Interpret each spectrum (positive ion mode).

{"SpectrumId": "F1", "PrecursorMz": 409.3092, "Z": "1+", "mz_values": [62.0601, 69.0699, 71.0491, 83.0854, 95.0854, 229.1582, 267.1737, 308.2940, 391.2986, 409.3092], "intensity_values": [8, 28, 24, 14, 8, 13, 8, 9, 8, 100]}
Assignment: Composition C28H41O2+; not identified further. It comes off at 8.3 min.
Assigned peaks: m/z 69.0699 C5H9+; m/z 71.0491 C4H7O+; m/z 83.0854 C6H11+; m/z 95.0854 C7H11+; m/z 229.1582 C16H21O+ (C12H20O lost); m/z 267.1737 C19H23O+ (C9H18O lost); m/z 391.2986 C28H39O+ (H2O lost); m/z 409.3092 precursor

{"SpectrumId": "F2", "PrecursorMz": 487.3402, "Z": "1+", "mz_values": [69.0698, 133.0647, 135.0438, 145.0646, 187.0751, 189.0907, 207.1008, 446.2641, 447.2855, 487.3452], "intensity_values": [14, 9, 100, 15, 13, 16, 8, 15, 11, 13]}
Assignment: Composition C30H47O5+; not identified further. It comes off at 8.4 min.
Assigned peaks: m/z 69.0698 C5H9+; m/z 133.0647 C9H9O+; m/z 135.0438 C8H7O2+; m/z 145.0646 C10H9O+; m/z 187.0751 C12H11O2+; m/z 189.0907 C12H13O2+; m/z 207.1008 C12H15O3+; m/z 487.3452 precursor

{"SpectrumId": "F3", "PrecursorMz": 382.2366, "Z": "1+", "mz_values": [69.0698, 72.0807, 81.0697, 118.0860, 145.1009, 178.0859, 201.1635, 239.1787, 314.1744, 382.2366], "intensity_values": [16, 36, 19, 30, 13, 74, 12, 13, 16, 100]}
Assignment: Composition C24H32NO3+; not identified further. It comes off at 8.3 min.
Assigned peaks: m/z 69.0698 C5H9+; m/z 72.0807 C4H10N+; m/z 81.0697 C6H9+; m/z 118.0860 C5H12NO2+; m/z 145.1009 C11H13+; m/z 178.0859 C10H12NO2+; m/z 201.1635 C15H21+ (C9H11NO3 lost); m/z 239.1787 C18H23+ (C6H9NO3 lost); m/z 314.1744 C19H24NO3+ (C5H8 lost); m/z 382.2366 precursor
Ranked candidates for C24H33NO4 [M+H-H2O]+: CC=CC=CC1C=CC2CC(C)CCC2C1(C)C(=O)c1c(O)[nH]c(C(C)O)c1O: 0.11; other: 0.89

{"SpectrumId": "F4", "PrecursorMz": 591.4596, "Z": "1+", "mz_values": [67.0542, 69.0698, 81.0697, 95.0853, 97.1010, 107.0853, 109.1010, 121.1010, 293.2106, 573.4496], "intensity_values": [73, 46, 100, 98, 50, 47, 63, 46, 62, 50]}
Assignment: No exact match. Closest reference: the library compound, CC(=O)OC(C)(C)C1CCC(C)(C2CCC3(C)C2CCC2C4(C)CCC(O)C(C)(C)C4CCC23C)O1 ([M+H]+ 503.4095), shifted by +88.0524 (+C4H8O2). 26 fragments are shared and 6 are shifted. Formula C36H62O6, [M+H]+. The formula is firmer than the structure. It comes off at 8.4 min.
Assigned peaks: m/z 67.0542 C5H7+; m/z 69.0698 C5H9+; m/z 81.0697 C6H9+; m/z 95.0853 C7H11+; m/z 97.1010 C7H13+; m/z 107.0853 C8H11+; m/z 109.1010 C8H13+; m/z 293.2106 C18H29O3+; m/z 573.4496 C36H61O5+ (H2O lost)

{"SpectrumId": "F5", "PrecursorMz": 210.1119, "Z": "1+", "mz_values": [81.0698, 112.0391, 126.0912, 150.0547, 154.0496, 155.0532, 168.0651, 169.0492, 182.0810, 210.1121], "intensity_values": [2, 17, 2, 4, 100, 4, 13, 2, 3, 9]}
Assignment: Likely formula C11H15NO3 ([M+H]+, ion C11H16NO3+). It comes off at 8.4 min.
Assigned peaks: m/z 112.0391 C5H6NO2+ (C6H10O lost); m/z 150.0547 C8H8NO2+ (C3H8O lost); m/z 154.0496 C7H8NO3+ (C4H8 lost); m/z 168.0651 C8H10NO3+ (C3H6 lost); m/z 210.1121 precursor

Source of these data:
Source: Alternaria
Instrument: Q Exactive
Preparation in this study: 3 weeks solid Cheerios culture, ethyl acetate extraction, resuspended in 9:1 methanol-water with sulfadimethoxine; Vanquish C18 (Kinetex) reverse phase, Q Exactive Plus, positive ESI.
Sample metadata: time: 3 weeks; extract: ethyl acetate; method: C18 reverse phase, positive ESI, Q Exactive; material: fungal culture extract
Title: Chemical and Genetic Fungal Diversity
